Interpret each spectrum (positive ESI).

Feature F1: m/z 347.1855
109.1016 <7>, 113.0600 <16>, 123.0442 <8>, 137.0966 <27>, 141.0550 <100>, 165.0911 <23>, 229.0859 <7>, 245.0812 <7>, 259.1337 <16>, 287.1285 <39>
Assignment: Assigned ions: 287.1285 C17H19O4+, 141.0550 C7H9O3+. The ion is C20H27O5+. Estimated probability 0.98. tR 272 s.

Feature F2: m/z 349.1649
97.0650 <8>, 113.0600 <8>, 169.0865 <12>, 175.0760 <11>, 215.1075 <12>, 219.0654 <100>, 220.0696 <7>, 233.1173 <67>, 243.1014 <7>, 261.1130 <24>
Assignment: The ion is C19H25O6+. Estimated probability 1.00. tR 267 s.

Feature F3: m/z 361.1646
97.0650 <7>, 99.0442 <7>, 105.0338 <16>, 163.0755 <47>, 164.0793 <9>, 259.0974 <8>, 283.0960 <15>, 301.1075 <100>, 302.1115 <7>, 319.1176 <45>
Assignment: The ion is C20H25O6+. Estimated probability 1.00. tR 274 s.

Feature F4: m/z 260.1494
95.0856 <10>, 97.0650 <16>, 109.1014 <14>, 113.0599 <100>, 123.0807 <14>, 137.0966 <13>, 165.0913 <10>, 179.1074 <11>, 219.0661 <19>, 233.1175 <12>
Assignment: Fragment formulas: 179.1074 C11H15O2+, 165.0913 C10H13O2+, 137.0966 C9H13O+, 113.0599 C6H9O2+, 109.1014 C8H13+, 97.0650 C6H9O+. Ion C12H22NO5+, likely [M+NH4]+ of C12H18O5; structure open. Estimated probability 0.97. tR 268 s.

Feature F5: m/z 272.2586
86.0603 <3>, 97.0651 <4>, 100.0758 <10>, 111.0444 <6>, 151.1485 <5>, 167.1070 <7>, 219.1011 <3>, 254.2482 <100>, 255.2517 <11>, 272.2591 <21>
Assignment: Main product ions: 254.2482 C16H32NO+, 100.0758 C5H10NO+. Ion C16H34NO2+, likely [M+H]+ of C16H33NO2; structure open. Estimated probability 0.78. tR 276 s.
Structure candidates for C16H33NO2 [M+H]+, most likely first: 11% CCCCCCCCCCCCN1CCOC(O)C1 (in silico) | 89% none of these

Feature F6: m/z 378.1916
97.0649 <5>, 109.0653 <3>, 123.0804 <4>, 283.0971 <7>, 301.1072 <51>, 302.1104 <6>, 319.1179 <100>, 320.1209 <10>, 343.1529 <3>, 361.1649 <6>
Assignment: Ion C20H28NO6+, likely [M+NH4]+ of C20H24O6; structure open. Estimated probability 0.95. tR 274 s.

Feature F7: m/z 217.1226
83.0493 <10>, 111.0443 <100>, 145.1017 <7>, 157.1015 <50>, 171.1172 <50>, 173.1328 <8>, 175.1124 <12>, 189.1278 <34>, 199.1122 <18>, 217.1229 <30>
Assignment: The ion is C14H17O2+. Estimated probability 1.00. tR 276 s.

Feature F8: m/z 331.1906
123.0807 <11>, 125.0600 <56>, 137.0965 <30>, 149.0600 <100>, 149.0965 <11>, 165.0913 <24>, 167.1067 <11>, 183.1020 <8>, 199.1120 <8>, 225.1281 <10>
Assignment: The ion is C20H27O4+. Estimated probability 1.00. tR 268 s.

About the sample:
Organism or sample type: Homo sapiens
Instrument: Q Exactive
Preparation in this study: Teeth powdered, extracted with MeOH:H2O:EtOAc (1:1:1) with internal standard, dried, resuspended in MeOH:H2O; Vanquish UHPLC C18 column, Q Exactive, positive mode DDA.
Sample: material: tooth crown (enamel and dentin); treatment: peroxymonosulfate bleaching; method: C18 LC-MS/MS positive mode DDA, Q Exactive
Title: phase 3 300 human teeth samples
Tags: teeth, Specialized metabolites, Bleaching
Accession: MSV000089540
